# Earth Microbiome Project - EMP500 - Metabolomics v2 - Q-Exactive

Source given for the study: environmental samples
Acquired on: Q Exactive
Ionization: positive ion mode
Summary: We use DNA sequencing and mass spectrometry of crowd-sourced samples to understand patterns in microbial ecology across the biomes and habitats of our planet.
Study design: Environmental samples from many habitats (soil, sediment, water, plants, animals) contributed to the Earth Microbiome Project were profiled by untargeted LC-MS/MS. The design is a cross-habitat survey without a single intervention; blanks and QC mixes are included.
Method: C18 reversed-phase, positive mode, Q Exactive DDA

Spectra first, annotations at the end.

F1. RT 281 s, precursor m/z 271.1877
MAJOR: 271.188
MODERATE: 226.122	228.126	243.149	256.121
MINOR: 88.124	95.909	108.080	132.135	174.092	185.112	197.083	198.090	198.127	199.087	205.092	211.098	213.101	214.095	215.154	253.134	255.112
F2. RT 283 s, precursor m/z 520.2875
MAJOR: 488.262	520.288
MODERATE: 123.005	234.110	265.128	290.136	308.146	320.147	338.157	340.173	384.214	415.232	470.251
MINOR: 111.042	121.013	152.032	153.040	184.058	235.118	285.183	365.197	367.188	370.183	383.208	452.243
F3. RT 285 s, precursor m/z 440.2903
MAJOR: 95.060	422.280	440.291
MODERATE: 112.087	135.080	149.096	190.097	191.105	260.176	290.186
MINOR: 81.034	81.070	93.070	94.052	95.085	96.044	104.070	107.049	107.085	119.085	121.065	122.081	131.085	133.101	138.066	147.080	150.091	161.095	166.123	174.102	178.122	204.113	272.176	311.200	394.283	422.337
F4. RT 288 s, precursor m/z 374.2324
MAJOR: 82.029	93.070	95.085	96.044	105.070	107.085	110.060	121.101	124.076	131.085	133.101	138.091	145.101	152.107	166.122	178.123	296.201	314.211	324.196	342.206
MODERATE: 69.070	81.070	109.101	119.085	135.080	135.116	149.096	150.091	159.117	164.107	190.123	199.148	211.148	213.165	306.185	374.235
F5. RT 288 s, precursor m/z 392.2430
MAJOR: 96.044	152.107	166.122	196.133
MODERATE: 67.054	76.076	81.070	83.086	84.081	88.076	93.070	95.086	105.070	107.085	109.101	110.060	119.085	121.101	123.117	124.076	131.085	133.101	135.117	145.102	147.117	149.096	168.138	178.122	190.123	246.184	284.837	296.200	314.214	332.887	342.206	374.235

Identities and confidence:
F1 (271.1877): Unassigned.
F2 (520.2875): Likely formula C26H43NO8 ([M+Na]+, ion C26H43NNaO8+).
Assigned peaks: 123.005 C4H4NaO3+; 153.040 C4H9O6+; 184.058 C6H11NNaO4+; 234.110 C11H17NNaO3+; 265.128 C11H21O7+; 290.136 C14H21NNaO4+; 308.146 C14H23NNaO5+; 320.147 C15H23NNaO5+; 338.157 C15H25NNaO6+; 340.173 C15H27NNaO6+; 370.183 C16H29NNaO7+; 384.214 C21H31NNaO4+; 415.232 C21H35O8+; 488.262 C25H39NNaO7+ (loss of CH4O); 520.288 C26H43NNaO8+ precursor
F3 (440.2903): Likely formula C26H37N3O3 ([M+H]+, ion C26H38N3O3+).
Assigned peaks: 81.034 C5H5O+; 81.070 C6H9+; 95.060 C5H7N2+; 95.085 C7H11+; 104.070 C4H10NO2+; 107.085 C8H11+; 112.087 C5H10N3+; 119.085 C9H11+; 122.081 C4H12NO3+; 135.080 C9H11O+; 149.096 C10H13O+; 161.095 C11H13O+; 190.097 C10H12N3O+; 191.105 C10H13N3O+•; 204.113 C11H14N3O+; 260.176 C15H22N3O+; 272.176 C16H22N3O+; 290.186 C16H24N3O2+; 311.200 C21H27O2+; 422.280 C26H36N3O2+ (loss of H2O); 440.291 C26H38N3O3+ precursor
F4 (374.2324): Ion formula C22H32NO4+; adduct and structure open.
Assigned peaks: 69.070 C5H9+; 81.070 C6H9+; 82.029 C4H4NO+; 93.070 C7H9+; 95.085 C7H11+; 96.044 C5H6NO+; 105.070 C8H9+; 107.085 C8H11+; 109.101 C8H13+; 110.060 C6H8NO+; 119.085 C9H11+; 124.076 C7H10NO+; 131.085 C10H11+; 135.080 C9H11O+; 138.091 C8H12NO+; 145.101 C11H13+; 149.096 C10H13O+; 150.091 C9H12NO+; 152.107 C9H14NO+; 159.117 C12H15+; 164.107 C10H14NO+; 166.122 C10H16NO+; 178.123 C11H16NO+; 190.123 C12H16NO+; 199.148 C15H19+; 211.148 C16H19+; 213.165 C16H21+; 296.201 C20H26NO+ (loss of C2H6O3); 306.185 C21H24NO+ (loss of CH8O3); 314.211 C20H28NO2+ (loss of C2H4O2); 324.196 C21H26NO2+ (loss of CH6O2); 342.206 C21H28NO3+ (loss of CH4O); 374.235 C22H32NO4+ precursor
F5 (392.2430): Likely formula C22H33NO5 ([M+H]+, ion C22H34NO5+).
Assigned peaks: 67.054 C5H7+; 76.076 C3H10NO+; 81.070 C6H9+; 83.086 C6H11+; 84.081 C5H10N+; 88.076 C4H10NO+; 93.070 C7H9+; 95.086 C7H11+; 96.044 C5H6NO+; 105.070 C8H9+; 107.085 C8H11+; 109.101 C8H13+; 110.060 C6H8NO+; 119.085 C9H11+; 124.076 C7H10NO+; 131.085 C10H11+; 145.102 C11H13+; 147.117 C11H15+; 149.096 C10H13O+; 152.107 C9H14NO+; 166.122 C10H16NO+; 168.138 C10H18NO+; 178.122 C11H16NO+; 190.123 C12H16NO+; 196.133 C11H18NO2+; 246.184 C16H24NO+; 296.200 C20H26NO+ (loss of C2H8O4); 342.206 C21H28NO3+ (loss of CH6O2)
